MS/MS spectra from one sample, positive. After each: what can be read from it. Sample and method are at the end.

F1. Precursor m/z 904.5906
67.055 49 C5H7+
69.071 23
71.086 52 C5H11+
79.055 38
81.071 64 C6H9+
83.086 25
85.102 38
86.097 201 C5H12N+
91.055 61 C7H7+
93.070 30
95.086 81 C7H11+
104.108 24
105.070 35
109.102 32
119.086 40
125.000 111 C2H6O4P+
133.101 30
184.074 999
185.077 88
341.305 145 C21H41O3+
627.535 474 C41H71O4+
628.539 134
Assignment: Best ion formula, uncertain: C47H87NO13P+. Elutes at 729 s.

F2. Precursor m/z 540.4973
57.071 40 C4H9+
60.082 76 C3H10N+
71.086 64 C5H11+
73.029 67 C3H5O2+
85.029 999 C4H5O2+
85.102 36
89.060 163
91.933 30
133.087 96
327.202 116
540.500 516 C33H66NO4+ precursor
Assignment: Lipid: CAR 26:0 (C33H65NO4, [M+H]+). Elutes at 733 s.

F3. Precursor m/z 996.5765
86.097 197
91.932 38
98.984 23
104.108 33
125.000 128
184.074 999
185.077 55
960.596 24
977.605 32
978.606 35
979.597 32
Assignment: Unknown. Elutes at 734 s.

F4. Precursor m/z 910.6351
86.097 179 C5H12N+
125.000 100 C2H6O4P+
184.073 999
185.077 34
816.613 39
852.590 110 C51H83NO7P+
853.596 47
Assignment: [M+H]+ of PC 46:10, C54H88NO8P (rule-based lipid annotation). Elutes at 735 s.

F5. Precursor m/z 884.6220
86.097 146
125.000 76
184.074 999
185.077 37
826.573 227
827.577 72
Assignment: No confident match or formula. Elutes at 736 s.

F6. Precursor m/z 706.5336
60.082 40
86.097 197 C5H12N+
87.100 38
125.000 118 C2H6O4P+
184.074 999
185.077 224
186.078 122
706.537 37 C38H77NO8P+ precursor
Assignment: PC 30:0, C38H76NO8P, [M+H]+; phosphatidylcholine by its class-specific fragments. Sum composition; the individual chains are not resolved. Elutes at 736 s.

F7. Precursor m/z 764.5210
57.071 116 C4H9+
67.055 181 C5H7+
69.071 71 C5H9+
71.086 136 C5H11+
79.055 128 C6H7+
81.071 172 C6H9+
85.102 84 C6H13+
86.097 159 C5H12N+
91.055 202 C7H7+
93.070 132 C7H9+
95.086 187 C7H11+
105.070 103 C8H9+
109.102 85 C8H13+
117.070 90 C9H9+
119.086 73 C9H11+
125.000 89 C2H6O4P+
131.086 95 C10H11+
184.074 999
185.077 81
623.504 949
624.508 290
706.537 120
Assignment: Composition C43H75NO8P+; not identified further. Class: Glycerophospholipids. Elutes at 736 s.

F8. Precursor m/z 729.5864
60.082 35
86.097 175 C5H12N+
125.000 101 C2H6O4P+
184.074 999
185.077 31
729.594 38 C41H82N2O6P+ precursor
Assignment: [M+H]+ of SM 36:2;O2, C41H81N2O6P (rule-based lipid annotation). Sum composition; the individual chains are not resolved. Elutes at 737 s.

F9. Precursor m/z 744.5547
60.082 37
86.097 168 C5H12N+
125.000 95 C2H6O4P+
184.074 999
185.077 34
306.316 21
324.327 21
550.520 67 C35H68NO3+
568.530 45 C35H70NO4+
744.553 109 C41H79NO8P+ precursor
Assignment: Composition C41H79NO8P+; not identified further. Class: Glycerophospholipids. Elutes at 738 s.

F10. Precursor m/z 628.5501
57.071 229 C4H9+
67.055 97 C5H7+
69.071 189 C5H9+
71.086 250 C5H11+
73.029 94 C3H5O2+
81.071 217 C6H9+
83.086 232 C6H11+
85.102 280 C6H13+
89.060 166
95.086 320 C7H11+
97.102 229 C7H13+
109.102 188 C8H13+
111.117 96 C8H15+
113.097 176 C7H13O+
123.117 87 C9H15+
133.086 107
299.257 108 C18H35O3+
313.274 833 C19H37O3+
314.278 72
355.285 356 C21H39O4+
593.514 999 C37H69O5+
594.518 242
Assignment: Best ion formula, uncertain: C37H74NO6+. Elutes at 738 s.

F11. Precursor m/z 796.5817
60.082 62 C3H10N+
86.097 256 C5H12N+
125.000 25
139.016 257 C3H8O4P+
184.074 270
198.089 999 C6H17NO4P+
199.092 36
796.586 141 C45H83NO8P+ precursor
Assignment: Likely formula C45H82NO8P ([M+H]+, ion C45H83NO8P+). Class: Glycerophospholipids. Elutes at 739 s.
Chance of each structure for C45H83NO8P [M]+: CCCCCC=CCC=CCC=CCC=CCCCC(=O)OC(COC(=O)CCCCCCCCCCCCCCC)COP(=O)(OC)OCC[N+](C)(C)C (in silico), p=6% | CCCCCC=CCC=CCCCCCCCC(=O)OCC(COP(=O)(OC)OCC[N+](C)(C)C)OC(=O)CCCCCCCC=CCC=CCCCCC (in silico), p=6% | not listed, p=88%

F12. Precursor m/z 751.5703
67.055 56 C5H7+
69.071 53 C5H9+
71.074 76
79.055 17
81.071 60 C6H9+
83.086 20
86.097 592 C5H12N+
91.055 21
95.086 47 C7H11+
104.107 127 C5H14NO+
125.000 55
146.982 451
184.074 376
185.077 18
262.254 18
308.295 21
528.515 36
568.507 775
569.512 169
692.497 414 C38H72NNaO6P+
693.500 86
751.571 999 C41H81N2NaO6P+ precursor
Assignment: Likely formula C41H81N2O6P ([M+Na]+, ion C41H81N2NaO6P+). Class: Sphingolipids. Elutes at 740 s.

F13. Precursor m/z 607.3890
55.030 44
57.071 246 C4H9+
59.061 24
91.928 22
91.934 33
147.117 31
251.047 49 C12H12O4P+
327.078 837 C18H16O4P+
328.082 74
383.141 578 C22H24O4P+
384.145 65
427.254 25
428.253 50
429.251 116
430.254 40
439.204 702 C26H32O4P+
440.207 112
495.267 999 C30H40O4P+
496.271 165
551.330 536 C34H48O4P+
552.332 118
607.392 478 C38H56O4P+ precursor
Assignment: Likely formula C38H55O4P ([M+H]+, ion C38H56O4P+). Class: Organic phosphoric acids and derivatives. Elutes at 741 s.
Chance of each structure for C38H55O4P [M+H]+: CC(C)(C)c1ccc(OP(=O)(Oc2ccc(C(C)(C)C)cc2C(C)(C)C)Oc2ccc(C(C)(C)C)cc2C(C)(C)C)cc1 (in silico), p=15% | (2-tert-butylphenyl) bis(2,4-ditert-butylphenyl) phosphate, CC(C)(C)c1ccc(OP(=O)(Oc2ccccc2C(C)(C)C)Oc2ccc(C(C)(C)C)cc2C(C)(C)C)c(C(C)(C)C)c1, p=14% | not listed, p=71%

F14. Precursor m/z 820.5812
60.082 38
71.074 24
86.097 243 C5H12N+
125.000 107 C2H6O4P+
162.956 39
184.074 999
185.077 35
761.451 39
Assignment: Composition C47H83NO8P+; not identified further. Class: Glycerophospholipids. Elutes at 741 s.

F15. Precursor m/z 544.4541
57.071 314 C4H9+
67.055 63 C5H7+
71.086 224 C5H11+
81.071 143 C6H9+
85.102 125 C6H13+
91.933 31
95.086 184 C7H11+
109.102 54 C8H13+
127.112 173 C8H15O+
155.143 226 C10H19O+
355.284 999 C21H39O4+
356.287 139
383.316 413 C23H43O4+
384.320 65
Assignment: Likely formula C31H58O6 ([M+NH4]+, ion C31H62NO6+). Class: Glycerolipids. Elutes at 742 s.

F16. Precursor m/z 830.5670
60.082 37
67.055 32
71.074 46
81.071 33
86.097 363 C5H12N+
91.054 28
95.086 25
104.108 42 C5H14NO+
125.000 120
146.982 299 C2H5NaO4P+
184.074 999
185.077 105
186.078 24
256.095 106
647.503 107
648.510 28
771.491 80
772.489 31
830.572 252 C46H82NNaO8P+ precursor
Assignment: Composition C46H82NNaO8P+; not identified further. Class: Glycerophospholipids. Elutes at 743 s.

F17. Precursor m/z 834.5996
60.082 40 C3H10N+
86.097 193 C5H12N+
125.000 110 C2H6O4P+
184.074 999
185.077 49
834.598 69 C48H85NO8P+ precursor
Assignment: phosphatidylcholine; PC 40:6; C48H84NO8P; [M+H]+. Elutes at 745 s.

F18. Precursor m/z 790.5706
60.082 33
86.097 219 C5H12N+
125.000 100 C2H6O4P+
184.074 999
185.077 32
502.330 20
790.575 79 C46H81NO7P+ precursor
Assignment: Lipid: PC O-38:7 (C46H80NO7P, [M+H]+). Elutes at 745 s.

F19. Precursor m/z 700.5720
67.055 92 C5H7+
69.071 41 C5H9+
81.071 105 C6H9+
82.066 64 C5H8N+
83.086 39
93.070 49 C7H9+
95.086 100 C7H11+
109.102 43 C8H13+
121.101 46 C9H13+
184.074 155
252.269 115 C17H34N+
264.269 999 C18H34N+
265.272 115
282.279 85 C18H36NO+
337.274 92 C21H37O3+
403.262 66
502.499 46 C34H64NO+
520.510 155 C34H66NO2+
521.514 39
665.493 54
682.562 132 C40H76NO7+
683.564 43
Assignment: [M+H]+ of HexCer 18:1;O2/16:0, C40H77NO8 (rule-based lipid annotation). Double-bond positions are not determined. Elutes at 746 s.

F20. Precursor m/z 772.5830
60.082 67 C3H10N+
86.097 305 C5H12N+
125.000 60 C2H6O4P+
139.016 231 C3H8O4P+
184.074 631
185.077 61
198.089 999 C6H17NO4P+
199.092 38
772.584 123 C43H83NO8P+ precursor
Assignment: Composition C43H83NO8P+; not identified further. Class: Glycerophospholipids. Elutes at 746 s.

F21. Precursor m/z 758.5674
60.082 35
86.097 171 C5H12N+
125.000 105 C2H6O4P+
184.074 999
185.077 31
758.570 68 C42H81NO8P+ precursor
Assignment: Lipid: PC 34:2 (C42H80NO8P, [M+H]+). Sum composition; the individual chains are not resolved. Elutes at 747 s.

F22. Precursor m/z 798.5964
60.082 85 C3H10N+
71.074 39
86.097 466 C5H12N+
87.100 29
91.933 32
102.128 109 C6H16N+
104.107 29
125.000 113 C2H6O4P+
139.016 233 C3H8O4P+
162.956 40
184.074 999
185.077 100
186.078 27
198.089 845 C6H17NO4P+
199.092 25
544.343 57 C28H51NO7P+
Assignment: Composition C45H85NO8P+; not identified further. Class: Glycerophospholipids. Elutes at 751 s.

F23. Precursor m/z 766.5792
60.082 33
86.097 195 C5H12N+
125.000 96 C2H6O4P+
184.073 999
185.077 34
625.519 52
766.573 101 C44H81NO7P+ precursor
Assignment: Composition C44H81NO7P+; not identified further. Class: Glycerophospholipids. Elutes at 756 s.

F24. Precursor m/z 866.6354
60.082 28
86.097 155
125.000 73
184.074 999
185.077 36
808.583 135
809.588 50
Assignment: Unknown. Elutes at 758 s.

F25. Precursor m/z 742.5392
57.071 69 C4H9+
67.055 293 C5H7+
69.071 178 C5H9+
71.086 72 C5H11+
79.055 81 C6H7+
81.071 349 C6H9+
83.086 155 C6H11+
86.097 141 C5H12N+
93.071 140 C7H9+
95.086 335 C7H11+
97.102 87 C7H13+
107.086 87 C8H11+
109.102 137 C8H13+
121.102 107 C9H13+
123.117 70 C9H15+
125.000 75 C2H6O4P+
135.117 73 C10H15+
184.074 880
313.274 130 C19H37O3+
469.249 91
601.520 999 C39H69O4+
602.524 280
Assignment: Composition C41H77NO8P+; not identified further. Class: Glycerophospholipids. Elutes at 759 s.

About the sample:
Species: Homo sapiens
Acquired on: Q-Exactive
Preparation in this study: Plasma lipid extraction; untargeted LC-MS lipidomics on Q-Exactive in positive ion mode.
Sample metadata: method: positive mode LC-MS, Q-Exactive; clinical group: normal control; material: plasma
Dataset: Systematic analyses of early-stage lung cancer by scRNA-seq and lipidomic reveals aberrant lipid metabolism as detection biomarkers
